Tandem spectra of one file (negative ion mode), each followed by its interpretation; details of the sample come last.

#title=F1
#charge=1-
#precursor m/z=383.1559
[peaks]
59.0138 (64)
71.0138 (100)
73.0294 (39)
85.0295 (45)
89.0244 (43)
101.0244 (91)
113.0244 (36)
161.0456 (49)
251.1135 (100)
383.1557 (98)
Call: Ion C15H27O11-, likely [M-H]- of C15H28O11; structure open. Collision energy 27.5.
Peaks:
- 59.0138: C2H3O2-
- 71.0138: C3H3O2-
- 73.0294: C3H5O2-
- 85.0295: C4H5O2-
- 89.0244: C3H5O3-
- 101.0244: C4H5O3-
- 113.0244: C5H5O3-
- 161.0456: C6H9O5-
- 251.1135: C10H19O7-
- 383.1557: C15H27O11- precursor
Structure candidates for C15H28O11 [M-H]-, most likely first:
- 0.20 2,3-Butanediol apiosylglucoside, CC(O)C(C)OC1OC(COC2OCC(O)(CO)C2O)C(O)C(O)C1O
- 0.80 none of these

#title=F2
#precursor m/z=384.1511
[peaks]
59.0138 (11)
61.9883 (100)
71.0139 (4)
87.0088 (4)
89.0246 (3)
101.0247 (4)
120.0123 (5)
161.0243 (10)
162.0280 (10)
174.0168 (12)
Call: Unknown. Collision energy 27.5.

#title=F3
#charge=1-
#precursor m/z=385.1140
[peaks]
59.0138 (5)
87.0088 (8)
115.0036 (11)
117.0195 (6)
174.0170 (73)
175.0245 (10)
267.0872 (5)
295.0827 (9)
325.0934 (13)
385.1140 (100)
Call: Composition C17H21O10-; not identified further. Collision energy 27.5.
Peaks:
- 59.0138: C2H3O2-
- 87.0088: C3H3O3-
- 115.0036: C4H3O4-
- 117.0195: C4H5O4-
- 174.0170: C6H6O6-•
- 175.0245: C6H7O6-
- 267.0872: C13H15O6-
- 295.0827: C14H15O7-
- 325.0934: C15H17O8-
- 385.1140: C17H21O10- precursor

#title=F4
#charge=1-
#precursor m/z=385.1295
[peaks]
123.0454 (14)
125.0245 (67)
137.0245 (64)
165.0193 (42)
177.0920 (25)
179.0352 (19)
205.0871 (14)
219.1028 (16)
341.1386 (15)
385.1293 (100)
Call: Composition C21H21O7-; not identified further. Likely class: Flavonoids. Collision energy 27.5.
Peaks:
- 123.0454: C7H7O2-
- 125.0245: C6H5O3-
- 137.0245: C7H5O3-
- 165.0193: C8H5O4-
- 177.0920: C11H13O2-
- 179.0352: C9H7O4-
- 205.0871: C12H13O3-
- 219.1028: C13H15O3-
- 385.1293: C21H21O7- precursor

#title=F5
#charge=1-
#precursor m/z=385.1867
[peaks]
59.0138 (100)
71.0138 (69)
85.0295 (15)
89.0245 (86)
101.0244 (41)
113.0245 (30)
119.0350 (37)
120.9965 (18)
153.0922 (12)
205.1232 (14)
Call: Ion C19H29O8-, likely [M-H]- of C19H30O8; structure open. Collision energy 27.5.
Peaks:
- 59.0138: C2H3O2-
- 71.0138: C3H3O2-
- 85.0295: C4H5O2-
- 89.0245: C3H5O3-
- 101.0244: C4H5O3-
- 113.0245: C5H5O3-
- 119.0350: C4H7O4-
- 153.0922: C9H13O2-
- 205.1232: C13H17O2-

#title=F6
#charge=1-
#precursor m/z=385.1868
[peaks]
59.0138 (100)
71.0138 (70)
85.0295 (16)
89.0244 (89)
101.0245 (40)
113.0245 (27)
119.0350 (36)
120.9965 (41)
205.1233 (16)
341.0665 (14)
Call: Ion C19H29O8-, likely [M-H]- of C19H30O8; structure open. Collision energy 27.5.
Peaks:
- 59.0138: C2H3O2-
- 71.0138: C3H3O2-
- 85.0295: C4H5O2-
- 89.0244: C3H5O3-
- 101.0245: C4H5O3-
- 113.0245: C5H5O3-
- 119.0350: C4H7O4-
- 205.1233: C13H17O2-

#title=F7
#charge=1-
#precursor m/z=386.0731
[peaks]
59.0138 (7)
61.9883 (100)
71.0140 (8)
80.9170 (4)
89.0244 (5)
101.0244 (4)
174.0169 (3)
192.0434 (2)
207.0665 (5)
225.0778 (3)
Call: Formula only (level 4): ion C15H16NO11-; adduct uncertain. Collision energy 27.5.
Peaks:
- 59.0138: C2H3O2-
- 71.0140: C3H3O2-
- 89.0244: C3H5O3-
- 101.0244: C4H5O3-
- 207.0665: C11H11O4-

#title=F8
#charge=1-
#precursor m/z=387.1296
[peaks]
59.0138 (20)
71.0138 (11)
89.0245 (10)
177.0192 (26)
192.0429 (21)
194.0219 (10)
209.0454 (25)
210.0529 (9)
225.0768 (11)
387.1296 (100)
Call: Ion C17H23O10-, likely [M-H]- of C17H24O10; structure open. Collision energy 27.5.
Peaks:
- 59.0138: C2H3O2-
- 71.0138: C3H3O2-
- 89.0245: C3H5O3-
- 177.0192: C9H5O4-
- 192.0429: C10H8O4-•
- 194.0219: C9H6O5-•
- 209.0454: C10H9O5-
- 225.0768: C11H13O5-
- 387.1296: C17H23O10- precursor

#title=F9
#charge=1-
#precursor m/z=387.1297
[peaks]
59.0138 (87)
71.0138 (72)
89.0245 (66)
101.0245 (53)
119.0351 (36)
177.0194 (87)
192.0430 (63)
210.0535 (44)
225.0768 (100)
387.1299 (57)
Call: Ion C17H23O10-, likely [M-H]- of C17H24O10; structure open. Collision energy 27.5.
Peaks:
- 59.0138: C2H3O2-
- 71.0138: C3H3O2-
- 89.0245: C3H5O3-
- 101.0245: C4H5O3-
- 119.0351: C4H7O4-
- 177.0194: C9H5O4-
- 192.0430: C10H8O4-•
- 210.0535: C10H10O5-•
- 225.0768: C11H13O5-
- 387.1299: C17H23O10- precursor

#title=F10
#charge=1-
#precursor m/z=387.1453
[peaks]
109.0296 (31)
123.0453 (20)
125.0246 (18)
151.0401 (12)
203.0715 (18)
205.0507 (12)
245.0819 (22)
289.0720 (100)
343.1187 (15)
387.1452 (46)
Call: Ion C21H23O7-, likely [M-H]- of C21H24O7; structure open. Likely class: Flavonoids. Collision energy 27.5.
Peaks:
- 109.0296: C6H5O2-
- 123.0453: C7H7O2-
- 125.0246: C6H5O3-
- 151.0401: C8H7O3-
- 203.0715: C12H11O3-
- 205.0507: C11H9O4-
- 245.0819: C14H13O4-
- 289.0720: C15H13O6-
- 343.1187: C19H19O6-
- 387.1452: C21H23O7- precursor

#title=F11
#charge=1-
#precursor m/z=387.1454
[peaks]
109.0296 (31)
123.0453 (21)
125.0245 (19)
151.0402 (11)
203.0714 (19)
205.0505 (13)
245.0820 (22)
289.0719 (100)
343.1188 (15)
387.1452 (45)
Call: Ion C21H23O7-, likely [M-H]- of C21H24O7; structure open. Likely class: Flavonoids. Collision energy 27.5.
Peaks:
- 109.0296: C6H5O2-
- 123.0453: C7H7O2-
- 125.0245: C6H5O3-
- 151.0402: C8H7O3-
- 203.0714: C12H11O3-
- 205.0505: C11H9O4-
- 245.0820: C14H13O4-
- 289.0719: C15H13O6-
- 343.1188: C19H19O6-
- 387.1452: C21H23O7- precursor

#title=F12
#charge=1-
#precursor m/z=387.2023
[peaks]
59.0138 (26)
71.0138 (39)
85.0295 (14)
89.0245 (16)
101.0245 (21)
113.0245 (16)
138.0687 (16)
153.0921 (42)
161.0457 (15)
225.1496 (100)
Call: Ion C19H31O8-, likely [M-H]- of C19H32O8; structure open. Collision energy 27.5.
Peaks:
- 59.0138: C2H3O2-
- 71.0138: C3H3O2-
- 85.0295: C4H5O2-
- 89.0245: C3H5O3-
- 101.0245: C4H5O3-
- 113.0245: C5H5O3-
- 138.0687: C8H10O2-•
- 153.0921: C9H13O2-
- 161.0457: C6H9O5-
- 225.1496: C13H21O3-

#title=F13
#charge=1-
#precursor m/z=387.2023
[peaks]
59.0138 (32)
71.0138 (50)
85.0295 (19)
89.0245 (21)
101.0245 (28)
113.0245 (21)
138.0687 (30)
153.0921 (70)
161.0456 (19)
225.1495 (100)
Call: Ion C19H31O8-, likely [M-H]- of C19H32O8; structure open. Collision energy 27.5.
Peaks:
- 59.0138: C2H3O2-
- 71.0138: C3H3O2-
- 85.0295: C4H5O2-
- 89.0245: C3H5O3-
- 101.0245: C4H5O3-
- 113.0245: C5H5O3-
- 138.0687: C8H10O2-•
- 153.0921: C9H13O2-
- 161.0456: C6H9O5-
- 225.1495: C13H21O3-

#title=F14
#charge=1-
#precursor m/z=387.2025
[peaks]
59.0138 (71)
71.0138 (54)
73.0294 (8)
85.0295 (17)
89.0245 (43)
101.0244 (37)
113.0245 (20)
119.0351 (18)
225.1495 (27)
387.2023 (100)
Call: Level 3: related to the [M-H]- ion of 2-(6-hydroxy-2,6-dimethylocta-2,7-dienoxy)-6-(hydroxymethyl)oxane-3,4,5-triol, C=CC(C)(O)CCC=C(C)COC1OC(CO)C(O)C(O)C1O, with +C3H4O (+56.0262 Da). Formula C19H32O8, [M-H]-. Collision energy 27.5.
Peaks:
- 59.0138: C2H3O2-
- 71.0138: C3H3O2-
- 73.0294: C3H5O2-
- 85.0295: C4H5O2-
- 89.0245: C3H5O3-
- 101.0244: C4H5O3-
- 113.0245: C5H5O3-
- 119.0351: C4H7O4-
- 225.1495: C13H21O3-
- 387.2023: C19H31O8- precursor

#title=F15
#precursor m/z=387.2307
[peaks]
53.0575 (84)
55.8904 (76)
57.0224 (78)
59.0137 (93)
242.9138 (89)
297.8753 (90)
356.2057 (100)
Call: No confident match or formula. Collision energy 27.5.

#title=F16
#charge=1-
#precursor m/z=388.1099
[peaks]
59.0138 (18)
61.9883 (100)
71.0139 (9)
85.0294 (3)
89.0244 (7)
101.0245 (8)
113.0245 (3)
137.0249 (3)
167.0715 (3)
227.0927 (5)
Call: Formula only (level 4): ion C12H22NO13-; adduct uncertain. Collision energy 27.5.
Peaks:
- 59.0138: C2H3O2-
- 71.0139: C3H3O2-
- 89.0244: C3H5O3-
- 101.0245: C4H5O3-
- 227.0927: C11H15O5-

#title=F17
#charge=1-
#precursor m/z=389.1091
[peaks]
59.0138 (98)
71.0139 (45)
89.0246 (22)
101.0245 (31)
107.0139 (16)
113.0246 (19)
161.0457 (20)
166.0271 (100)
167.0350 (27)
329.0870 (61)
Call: Ion C16H21O11-, likely [M+CH3COO]- of C14H18O9; structure open. Collision energy 27.5.
Peaks:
- 59.0138: C2H3O2-
- 71.0139: C3H3O2-
- 89.0246: C3H5O3-
- 101.0245: C4H5O3-
- 113.0246: C5H5O3-
- 161.0457: C6H9O5-
- 166.0271: C8H6O4-•
- 167.0350: C8H7O4-

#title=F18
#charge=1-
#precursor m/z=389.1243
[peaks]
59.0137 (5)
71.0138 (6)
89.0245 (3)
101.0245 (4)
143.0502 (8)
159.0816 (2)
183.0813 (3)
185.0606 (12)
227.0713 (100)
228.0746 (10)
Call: Level 2: Piceid | C20H22O8 | [M-H]- | OCC1OC(Oc2cc(O)cc(C=Cc3ccc(O)cc3)c2)C(O)C(O)C1O No standard was run, so an isomer is possible. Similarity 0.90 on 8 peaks. Collision energy 27.5.
Peaks:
- 143.0502: C10H7O-
- 159.0816: C11H11O-
- 183.0813: C13H11O-
- 185.0606: C12H9O2-
- 227.0713: C14H11O3-

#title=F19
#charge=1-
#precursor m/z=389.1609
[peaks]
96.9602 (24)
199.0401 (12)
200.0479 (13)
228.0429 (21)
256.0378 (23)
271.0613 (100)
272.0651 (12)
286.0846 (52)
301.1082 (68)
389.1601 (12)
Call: Ion C21H25O7-, likely [M-H]- of C21H26O7; structure open. Collision energy 27.5.
Peaks:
- 199.0401: C12H7O3-
- 200.0479: C12H8O3-•
- 228.0429: C13H8O4-•
- 256.0378: C14H8O5-•
- 271.0613: C15H11O5-
- 286.0846: C16H14O5-•
- 301.1082: C17H17O5-
- 389.1601: C21H25O7- precursor

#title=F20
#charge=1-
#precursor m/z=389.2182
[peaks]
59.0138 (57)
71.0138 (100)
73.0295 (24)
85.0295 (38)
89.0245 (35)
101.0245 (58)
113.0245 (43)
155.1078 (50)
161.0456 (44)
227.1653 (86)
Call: Composition C19H33O8-; not identified further. Likely class: Prenol lipids. Collision energy 27.5.
Peaks:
- 59.0138: C2H3O2-
- 71.0138: C3H3O2-
- 73.0295: C3H5O2-
- 85.0295: C4H5O2-
- 89.0245: C3H5O3-
- 101.0245: C4H5O3-
- 113.0245: C5H5O3-
- 155.1078: C9H15O2-
- 161.0456: C6H9O5-
- 227.1653: C13H23O3-

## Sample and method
Source given for the study: Laurus nobilis
Acquired on: Q Exactive
Project: Reference metabolome of Laurus nobilis, several tissues, redundant spectra removed
